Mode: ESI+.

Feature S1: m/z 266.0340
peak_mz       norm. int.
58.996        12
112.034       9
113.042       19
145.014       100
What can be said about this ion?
The ion is C9H16NO2S3+. Likely class: Carboxylic acids and derivatives. RT = 5.5 min.
Peak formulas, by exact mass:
145.014 = C6H9S2+
113.042 = C6H9S+
58.996 = C2H3S+

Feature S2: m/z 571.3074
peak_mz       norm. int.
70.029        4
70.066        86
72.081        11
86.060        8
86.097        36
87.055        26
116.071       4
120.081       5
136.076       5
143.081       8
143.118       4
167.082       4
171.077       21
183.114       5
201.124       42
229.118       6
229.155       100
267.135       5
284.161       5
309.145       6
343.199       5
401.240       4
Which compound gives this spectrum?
Ion C25H43N6O9+, likely [M+H]+ of C25H42N6O9; structure open. Likely class: Polypeptides. RT = 5.5 min.
Peak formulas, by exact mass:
343.199 = C15H27N4O5+
309.145 = C15H21N2O5+
284.161 = C13H22N3O4+
229.155 = C11H21N2O3+
229.118 = C10H17N2O4+
201.124 = C9H17N2O3+
183.114 = C9H15N2O2+
171.077 = C7H11N2O3+
143.118 = C7H15N2O+
143.081 = C6H11N2O2+
136.076 = C8H10NO+
120.081 = C8H10N+
87.055 = C3H7N2O+
86.097 = C5H12N+
86.060 = C4H8NO+
72.081 = C4H10N+
70.066 = C4H8N+

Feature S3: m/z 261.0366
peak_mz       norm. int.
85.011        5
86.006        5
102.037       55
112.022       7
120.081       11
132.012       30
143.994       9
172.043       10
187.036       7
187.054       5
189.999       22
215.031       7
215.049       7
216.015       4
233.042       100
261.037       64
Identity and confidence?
Ion formula probably C9H13N2O3S2+. Likely class: Carboxylic acids and derivatives. RT = 5.6 min.
Peak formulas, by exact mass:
261.037 = C9H13N2O3S2+ precursor
233.042 = C8H13N2O2S2+
215.049 = C8H11N2O3S+
215.031 = C8H11N2OS2+
189.999 = C6H8NO2S2+
187.054 = C7H11N2O2S+
187.036 = C7H11N2S2+
172.043 = C7H10NO2S+
143.994 = C5H6NS2+
132.012 = C4H6NO2S+
120.081 = C8H10N+
112.022 = C5H6NS+
102.037 = C4H8NS+
86.006 = C3H4NS+
85.011 = C4H5S+

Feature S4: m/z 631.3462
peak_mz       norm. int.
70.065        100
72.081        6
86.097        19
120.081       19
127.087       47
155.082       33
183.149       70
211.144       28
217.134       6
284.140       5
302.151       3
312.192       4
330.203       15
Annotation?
The ion is C31H47N6O8+. Likely class: Polypeptides. RT = 5.7 min.
Peak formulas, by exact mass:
330.203 = C15H28N3O5+
284.140 = C16H18N3O2+
217.134 = C13H17N2O+
211.144 = C11H19N2O2+
183.149 = C10H19N2O+
155.082 = C7H11N2O2+
127.087 = C6H11N2O+
120.081 = C8H10N+
86.097 = C5H12N+
72.081 = C4H10N+
70.065 = C4H8N+

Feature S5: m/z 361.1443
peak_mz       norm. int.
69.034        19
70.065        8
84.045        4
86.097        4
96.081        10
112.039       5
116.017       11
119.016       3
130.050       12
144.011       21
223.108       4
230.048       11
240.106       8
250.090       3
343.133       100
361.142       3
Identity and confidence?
Ion C15H25N2O6S+, likely [M+H]+ of C15H24N2O6S; structure open. Likely class: Carboxylic acids and derivatives. RT = 5.9 min.
Peak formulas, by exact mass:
361.142 = C15H25N2O6S+ precursor
343.133 = C15H23N2O5S+
240.106 = C12H18NO2S+
230.048 = C9H12NO4S+
223.108 = C11H15N2O3+
144.011 = C5H6NO2S+
130.050 = C5H8NO3+
116.017 = C4H6NOS+
112.039 = C5H6NO2+
96.081 = C6H10N+
70.065 = C4H8N+
69.034 = C4H5O+

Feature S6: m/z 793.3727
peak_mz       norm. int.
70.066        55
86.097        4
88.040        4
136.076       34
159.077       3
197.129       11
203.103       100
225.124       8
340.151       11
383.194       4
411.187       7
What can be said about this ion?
Ion C35H53N8O13+, likely [M+NH4]+ of C35H49N7O13; structure open. Likely class: Polypeptides. RT = 6.0 min.
Ranked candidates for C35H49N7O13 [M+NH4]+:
CC(C)CC(NC(=O)C1CCC(=O)N1)C(=O)NC(CC(=O)O)C(=O)NC(C)C(=O)NC(Cc1ccc(O)cc1)C(=O)N1CCCC1C(=O)NC(CO)C(=O)O (in silico): 11%
something else: 89%
Peak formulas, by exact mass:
225.124 = C11H17N2O3+
203.103 = C8H15N2O4+
197.129 = C10H17N2O2+
136.076 = C8H10NO+
70.066 = C4H8N+

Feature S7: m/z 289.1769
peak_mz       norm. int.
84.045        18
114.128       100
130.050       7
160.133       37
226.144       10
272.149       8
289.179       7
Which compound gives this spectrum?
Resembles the [M+H]+ spectrum of gamma-Glutamylleucine (CC(C)CC(N=C(O)CCC(N)C(=O)O)C(=O)O, m/z 261.1445); the precursor differs by +C2H4. Formula C13H24N2O5, [M+H]+. RT = 6.2 min.
Peak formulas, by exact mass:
289.179 = C13H25N2O5+ precursor
272.149 = C13H22NO5+
226.144 = C12H20NO3+
160.133 = C8H18NO2+
130.050 = C5H8NO3+
114.128 = C7H16N+
84.045 = C4H6NO+

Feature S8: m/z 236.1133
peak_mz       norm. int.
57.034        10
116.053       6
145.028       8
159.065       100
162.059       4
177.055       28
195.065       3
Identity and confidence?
Ion C9H18NO6+, likely [M+NH4]+ of C9H14O6; structure open. RT = 6.4 min.
Peak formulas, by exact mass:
159.065 = C7H11O4+
57.034 = C3H5O+

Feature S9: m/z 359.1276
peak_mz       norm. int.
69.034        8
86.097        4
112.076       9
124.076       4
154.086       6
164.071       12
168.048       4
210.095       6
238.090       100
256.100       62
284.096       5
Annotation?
Ion C15H23N2O6S+, likely [M+H]+ of C15H22N2O6S; structure open. Likely class: Carboxylic acids and derivatives. RT = 6.4 min.
Peak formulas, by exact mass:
284.096 = C13H18NO4S+
256.100 = C12H18NO3S+
238.090 = C12H16NO2S+
210.095 = C11H16NOS+
168.048 = C8H10NOS+
164.071 = C9H10NO2+
154.086 = C8H12NO2+
112.076 = C6H10NO+
69.034 = C4H5O+

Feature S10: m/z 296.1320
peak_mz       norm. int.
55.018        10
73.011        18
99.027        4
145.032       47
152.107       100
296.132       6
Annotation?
Ion formula probably C15H22NO3S+. RT = 6.7 min.
Peak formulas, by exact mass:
296.132 = C15H22NO3S+ precursor
152.107 = C9H14NO+
145.032 = C6H9O2S+
99.027 = C5H7S+
73.011 = C3H5S+
55.018 = C3H3O+

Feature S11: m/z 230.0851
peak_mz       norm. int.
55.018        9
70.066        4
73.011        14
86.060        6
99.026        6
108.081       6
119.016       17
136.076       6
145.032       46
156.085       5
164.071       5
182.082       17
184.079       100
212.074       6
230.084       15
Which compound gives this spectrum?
The ion is C10H16NO3S+. RT = 6.7 min.
Peak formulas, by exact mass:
230.084 = C10H16NO3S+ precursor
212.074 = C10H14NO2S+
184.079 = C9H14NOS+
182.082 = C9H12NO3+
164.071 = C9H10NO2+
156.085 = C8H14NS+
145.032 = C6H9O2S+
136.076 = C8H10NO+
119.016 = C4H7O2S+
108.081 = C7H10N+
99.026 = C5H7S+
86.060 = C4H8NO+
73.011 = C3H5S+
70.066 = C4H8N+
55.018 = C3H3O+

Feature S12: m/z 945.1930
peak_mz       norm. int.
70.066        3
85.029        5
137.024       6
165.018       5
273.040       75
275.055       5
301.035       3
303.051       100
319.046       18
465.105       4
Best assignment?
Unknown. RT = 7.0 min

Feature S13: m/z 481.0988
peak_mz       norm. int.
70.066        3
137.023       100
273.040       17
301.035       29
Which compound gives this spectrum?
Ion C21H21O13+, likely [M+H]+ of C21H20O13; structure open. RT = 7.0 min.
Peak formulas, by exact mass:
301.035 = C15H9O7+
273.040 = C14H9O6+
137.023 = C7H5O3+

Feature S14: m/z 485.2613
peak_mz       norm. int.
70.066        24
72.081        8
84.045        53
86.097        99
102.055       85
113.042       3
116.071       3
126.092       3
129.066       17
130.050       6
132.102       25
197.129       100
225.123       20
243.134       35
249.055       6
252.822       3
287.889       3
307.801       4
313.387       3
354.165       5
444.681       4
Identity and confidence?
Ion C22H37N4O8+, likely [M+H]+ of C22H36N4O8; structure open. Likely class: Polypeptides. RT = 7.0 min.
Peak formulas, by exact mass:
249.055 = C16H9O3+
243.134 = C11H19N2O4+
225.123 = C11H17N2O3+
197.129 = C10H17N2O2+
132.102 = C6H14NO2+
130.050 = C5H8NO3+
129.066 = C5H9N2O2+
102.055 = C4H8NO2+
86.097 = C5H12N+
84.045 = C4H6NO+
72.081 = C4H10N+
70.066 = C4H8N+

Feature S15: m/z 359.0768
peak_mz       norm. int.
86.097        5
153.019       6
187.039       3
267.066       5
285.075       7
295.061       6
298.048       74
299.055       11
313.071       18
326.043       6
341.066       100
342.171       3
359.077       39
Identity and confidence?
Ion C18H15O8+, likely [M+H]+ of C18H14O8; structure open. RT = 7.1 min.
Peak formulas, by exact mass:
359.077 = C18H15O8+ precursor
341.066 = C18H13O7+
313.071 = C17H13O6+
299.055 = C16H11O6+
298.048 = C16H10O6+•
295.061 = C17H11O5+
267.066 = C16H11O4+
153.019 = C7H5O4+

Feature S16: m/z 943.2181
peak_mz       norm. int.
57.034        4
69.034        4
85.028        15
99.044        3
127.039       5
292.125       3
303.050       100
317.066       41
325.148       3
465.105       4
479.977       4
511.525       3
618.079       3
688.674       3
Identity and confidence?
No confident match or formula. RT = 7.2 min

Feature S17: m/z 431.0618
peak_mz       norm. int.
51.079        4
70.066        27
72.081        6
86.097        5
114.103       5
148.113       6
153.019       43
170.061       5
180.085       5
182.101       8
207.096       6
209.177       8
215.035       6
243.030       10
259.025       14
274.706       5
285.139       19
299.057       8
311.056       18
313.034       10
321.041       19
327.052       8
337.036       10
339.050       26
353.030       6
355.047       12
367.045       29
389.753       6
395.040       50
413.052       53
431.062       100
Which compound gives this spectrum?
C12H21N2O11P2+ fits the precursor and fragments; [M+H]+ of C12H20N2O11P2. Structure not assigned. RT = 7.3 min.
Peak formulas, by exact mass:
431.062 = C12H21N2O11P2+ precursor
413.052 = C12H19N2O10P2+
395.040 = C12H17N2O9P2+
367.045 = C11H17N2O8P2+
355.047 = C10H17N2O8P2+
353.030 = C10H15N2O8P2+
339.050 = C10H17N2O7P2+
337.036 = C10H15N2O7P2+
327.052 = C9H17N2O7P2+
321.041 = C10H15N2O6P2+
313.034 = C8H15N2O7P2+
311.056 = C9H17N2O6P2+
299.057 = C8H17N2O6P2+
259.025 = C5H13N2O6P2+
243.030 = C5H13N2O5P2+
215.035 = C4H13N2O4P2+
170.061 = C11H8NO+
153.019 = C7H5O4+
148.113 = C10H14N+
86.097 = C5H12N+
72.081 = C4H10N+
70.066 = C4H8N+

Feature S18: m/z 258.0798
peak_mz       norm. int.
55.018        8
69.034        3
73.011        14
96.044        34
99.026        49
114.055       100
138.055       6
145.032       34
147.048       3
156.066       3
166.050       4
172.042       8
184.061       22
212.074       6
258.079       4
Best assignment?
Ion formula probably C11H16NO4S+. Likely class: Carboxylic acids and derivatives. RT = 7.4 min.
Peak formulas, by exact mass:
258.079 = C11H16NO4S+ precursor
212.074 = C10H14NO2S+
184.061 = C8H10NO4+
172.042 = C7H10NO2S+
166.050 = C8H8NO3+
145.032 = C6H9O2S+
138.055 = C7H8NO2+
114.055 = C5H8NO2+
99.026 = C5H7S+
96.044 = C5H6NO+
73.011 = C3H5S+
55.018 = C3H3O+

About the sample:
Organism: Bacteroides thetaiotaomicron
MS platform: Q Exactive
Extract: C18 SPE, methanol-water (1:1)
Strain: VPI-5482
Medium: PSB
Method: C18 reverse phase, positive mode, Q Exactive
Time: 72 h
Treatment: Onions extract
Study: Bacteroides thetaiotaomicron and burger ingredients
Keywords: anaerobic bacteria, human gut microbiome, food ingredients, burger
